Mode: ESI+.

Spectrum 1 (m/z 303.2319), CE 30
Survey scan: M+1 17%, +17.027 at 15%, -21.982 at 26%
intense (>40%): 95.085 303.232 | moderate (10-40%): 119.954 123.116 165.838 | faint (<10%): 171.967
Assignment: Composition C20H31O2+; not identified further. RT = 3.6 min.
Peak formulas, by exact mass: 95.085: C7H11+; 123.116: C9H15+; 303.232: C20H31O2+ (precursor)

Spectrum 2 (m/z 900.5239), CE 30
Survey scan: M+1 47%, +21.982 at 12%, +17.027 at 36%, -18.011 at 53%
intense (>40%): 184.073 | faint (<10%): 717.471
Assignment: No annotation. RT = 3.7 min

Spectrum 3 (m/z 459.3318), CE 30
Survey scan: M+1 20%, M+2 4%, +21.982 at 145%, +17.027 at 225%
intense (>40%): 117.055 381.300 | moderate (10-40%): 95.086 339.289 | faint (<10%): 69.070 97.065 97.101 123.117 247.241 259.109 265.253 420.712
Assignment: Likely formula C25H46O7 ([M+H]+, ion C25H47O7+). RT = 3.7 min.
Peak formulas, by exact mass: 69.070: C5H9+; 95.086: C7H11+; 97.065: C6H9O+; 97.101: C7H13+; 117.055: C5H9O3+; 123.117: C9H15+; 247.241: C18H31+; 339.289: C21H39O3+; 381.300: C23H41O4+ loss of C2H6O3
Candidates for C25H46O7 [M+H]+, with the chance of each: CCCCCCCCCCCCCCCC(CC(=O)OC(CO)COC(C)=O)OC(C)=O 9%; other 91%

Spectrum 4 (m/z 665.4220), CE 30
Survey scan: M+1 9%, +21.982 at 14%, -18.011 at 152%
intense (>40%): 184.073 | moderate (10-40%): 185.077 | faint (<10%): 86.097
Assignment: No confident match or formula. RT = 3.6 min

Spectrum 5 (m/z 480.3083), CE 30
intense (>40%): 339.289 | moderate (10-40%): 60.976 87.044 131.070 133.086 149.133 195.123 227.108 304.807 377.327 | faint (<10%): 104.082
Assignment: Composition C23H47NO7P+; not identified further. Likely class: Glycerophospholipids. RT = 3.6 min.
Peak formulas, by exact mass: 87.044: C4H7O2+; 131.070: C6H11O3+; 133.086: C6H13O3+; 149.133: C11H17+; 339.289: C21H39O3+

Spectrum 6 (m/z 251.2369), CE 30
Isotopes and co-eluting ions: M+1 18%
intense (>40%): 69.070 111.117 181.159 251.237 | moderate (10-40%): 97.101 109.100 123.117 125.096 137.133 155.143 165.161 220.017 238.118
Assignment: Composition C17H31O+; not identified further. RT = 3.7 min.
Peak formulas, by exact mass: 69.070: C5H9+; 97.101: C7H13+; 109.100: C8H13+; 111.117: C8H15+; 123.117: C9H15+; 125.096: C8H13O+; 137.133: C10H17+; 155.143: C10H19O+ loss of C7H12; 181.159: C12H21O+ loss of C5H10; 251.237: C17H31O+ (precursor)

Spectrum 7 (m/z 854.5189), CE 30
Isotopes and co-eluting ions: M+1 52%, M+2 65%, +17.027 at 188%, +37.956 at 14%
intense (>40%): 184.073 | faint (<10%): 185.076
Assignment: No annotation. RT = 3.7 min

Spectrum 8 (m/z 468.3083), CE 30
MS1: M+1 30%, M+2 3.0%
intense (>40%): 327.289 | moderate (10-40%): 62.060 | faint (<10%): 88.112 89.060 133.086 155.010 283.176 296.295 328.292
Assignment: Lipid: LPE 17:0 (C22H46NO7P, [M+H]+). Branching and the place of the chain on the backbone are not determined. RT = 3.7 min.
Peak formulas, by exact mass: 62.060: C2H8NO+; 88.112: C5H14N+; 89.060: C4H9O2+; 133.086: C6H13O3+; 155.010: C3H8O5P+; 296.295: C19H38NO+; 327.289: C20H39O3+

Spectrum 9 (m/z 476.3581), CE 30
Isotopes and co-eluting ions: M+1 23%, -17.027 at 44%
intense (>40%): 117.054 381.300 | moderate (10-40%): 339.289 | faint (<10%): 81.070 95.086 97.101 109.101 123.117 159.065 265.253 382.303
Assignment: Composition C25H50NO7+; not identified further. RT = 3.7 min.
Peak formulas, by exact mass: 95.086: C7H11+; 109.101: C8H13+; 117.054: C5H9O3+; 265.253: C18H33O+; 339.289: C21H39O3+; 381.300: C23H41O4+ loss of C2H9NO3

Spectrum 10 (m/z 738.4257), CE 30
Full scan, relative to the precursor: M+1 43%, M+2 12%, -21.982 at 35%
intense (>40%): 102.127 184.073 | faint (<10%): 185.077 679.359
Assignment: Unassigned. RT = 3.7 min

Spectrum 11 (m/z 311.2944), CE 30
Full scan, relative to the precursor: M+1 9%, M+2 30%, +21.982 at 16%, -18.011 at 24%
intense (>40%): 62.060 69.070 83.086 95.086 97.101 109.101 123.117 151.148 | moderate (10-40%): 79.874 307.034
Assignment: Composition C20H39O2+; not identified further. RT = 3.7 min.
Peak formulas, by exact mass: 69.070: C5H9+; 83.086: C6H11+; 95.086: C7H11+; 97.101: C7H13+; 109.101: C8H13+; 123.117: C9H15+; 151.148: C11H19+

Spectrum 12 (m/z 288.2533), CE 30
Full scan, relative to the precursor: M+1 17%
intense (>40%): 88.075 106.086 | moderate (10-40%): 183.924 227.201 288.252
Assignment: Lauryl diethanolamide, CCCCCCCCCCCC(=O)N(CCO)CCO or a close isomer (C16H33NO3, [M+H]+). Likely class: Fatty Acyls. RT = 3.7 min.
Peak formulas, by exact mass: 88.075: C4H10NO+; 106.086: C4H12NO2+; 227.201: C14H27O2+ loss of C2H7NO; 288.252: C16H34NO3+ (precursor)
Candidates for C16H33NO3 [M+H]+, with the chance of each: Lauryl diethanolamide, CCCCCCCCCCCC(=O)N(CCO)CCO 16%; other 84%

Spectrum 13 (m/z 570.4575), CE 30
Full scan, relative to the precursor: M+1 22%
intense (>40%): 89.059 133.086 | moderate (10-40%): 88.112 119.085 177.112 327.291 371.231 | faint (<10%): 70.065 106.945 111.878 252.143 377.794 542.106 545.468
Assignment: Likely formula C29H60O9 ([M+NH4]+, ion C29H64NO9+). Likely class: Organooxygen compounds. RT = 3.7 min.
Peak formulas, by exact mass: 89.059: C4H9O2+; 119.085: C9H11+; 133.086: C6H13O3+; 177.112: C8H17O4+
Candidates for C29H60O9 [M+NH4]+, with the chance of each: CCCCCCCCCCCC(C)OCCOCCOCCOCCOCCOCCOCCOCCO 26%; CCCCCCCCCCCCCOCCOCCOCCOCCOCCOCCOCCOCCO 14%; CCCCCCCCCCC(CC)OCCOCCOCCOCCOCCOCCOCCOCCO (in silico) 4%; CCCCCCC(CCCCCC)OCCOCCOCCOCCOCCOCCOCCOCCO (in silico) 3%; other 53%

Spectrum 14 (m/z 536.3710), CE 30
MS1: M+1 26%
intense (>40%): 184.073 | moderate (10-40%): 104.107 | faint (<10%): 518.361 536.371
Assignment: Level 3: LPC 19:1 | C27H54NO7P | [M+H]+. Double-bond position and branching are not determined. RT = 3.7 min.
Peak formulas, by exact mass: 104.107: C5H14NO+; 184.073: C5H15NO4P+; 536.371: C27H55NO7P+ (precursor)

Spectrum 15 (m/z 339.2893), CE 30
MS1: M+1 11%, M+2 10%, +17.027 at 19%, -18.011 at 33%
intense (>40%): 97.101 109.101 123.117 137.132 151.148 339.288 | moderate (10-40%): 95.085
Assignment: Composition C21H39O3+; not identified further. Possibly formed in the source. RT = 3.6 min.
Peak formulas, by exact mass: 95.085: C7H11+; 97.101: C7H13+; 109.101: C8H13+; 123.117: C9H15+; 137.132: C10H17+; 151.148: C11H19+; 339.288: C21H39O3+ (precursor)

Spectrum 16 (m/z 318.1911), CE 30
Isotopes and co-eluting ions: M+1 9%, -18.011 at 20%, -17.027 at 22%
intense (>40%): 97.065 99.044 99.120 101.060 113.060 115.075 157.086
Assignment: Likely formula C15H24O6 ([M+NH4]+, ion C15H28NO6+). RT = 3.7 min.
Peak formulas, by exact mass: 97.065: C6H9O+; 99.044: C5H7O2+; 101.060: C5H9O2+; 113.060: C6H9O2+; 115.075: C6H11O2+; 157.086: C8H13O3+

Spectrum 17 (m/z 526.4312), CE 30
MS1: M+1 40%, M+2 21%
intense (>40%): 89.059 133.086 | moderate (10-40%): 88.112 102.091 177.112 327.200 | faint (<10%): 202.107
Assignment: Composition C27H60NO8+; not identified further. Likely class: Organooxygen compounds. RT = 3.7 min.
Peak formulas, by exact mass: 202.107: C9H16NO4+; 327.200: C14H31O8+

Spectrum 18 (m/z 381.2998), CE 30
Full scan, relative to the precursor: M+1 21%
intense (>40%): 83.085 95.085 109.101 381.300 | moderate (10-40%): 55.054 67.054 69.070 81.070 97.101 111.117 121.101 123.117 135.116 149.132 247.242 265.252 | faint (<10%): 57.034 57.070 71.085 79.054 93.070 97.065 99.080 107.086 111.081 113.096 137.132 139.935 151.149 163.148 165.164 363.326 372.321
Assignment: Composition C23H41O4+; not identified further. Likely class: Glycerolipids. RT = 3.7 min.
Peak formulas, by exact mass: 55.054: C4H7+; 57.034: C3H5O+; 57.070: C4H9+; 67.054: C5H7+; 69.070: C5H9+; 71.085: C5H11+; 79.054: C6H7+; 81.070: C6H9+; 83.085: C6H11+; 93.070: C7H9+; 95.085: C7H11+; 97.065: C6H9O+; 97.101: C7H13+; 99.080: C6H11O+; 107.086: C8H11+; 109.101: C8H13+; 111.081: C7H11O+; 111.117: C8H15+; 113.096: C7H13O+; 121.101: C9H13+; 123.117: C9H15+; 135.116: C10H15+; 137.132: C10H17+; 149.132: C11H17+; 151.149: C11H19+; 163.148: C12H19+; 165.164: C12H21+; 247.242: C18H31+; 265.252: C18H33O+; 381.300: C23H41O4+ (precursor)

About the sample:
Sample origin: Caenorhabditis elegans
Instrument: Thermo Orbitrap ID-X Tribrid
Study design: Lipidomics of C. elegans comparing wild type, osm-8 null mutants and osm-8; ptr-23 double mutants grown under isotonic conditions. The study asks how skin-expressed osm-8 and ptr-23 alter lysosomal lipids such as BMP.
Sample: method: positive mode lipidomics, C18; time: day 1 adult; medium: NGM plates with OP50, 51 mM NaCl; material: whole worms (day 1 adults); genotype: osm-8(dr170) ptr-23(dr180) double mutant
Data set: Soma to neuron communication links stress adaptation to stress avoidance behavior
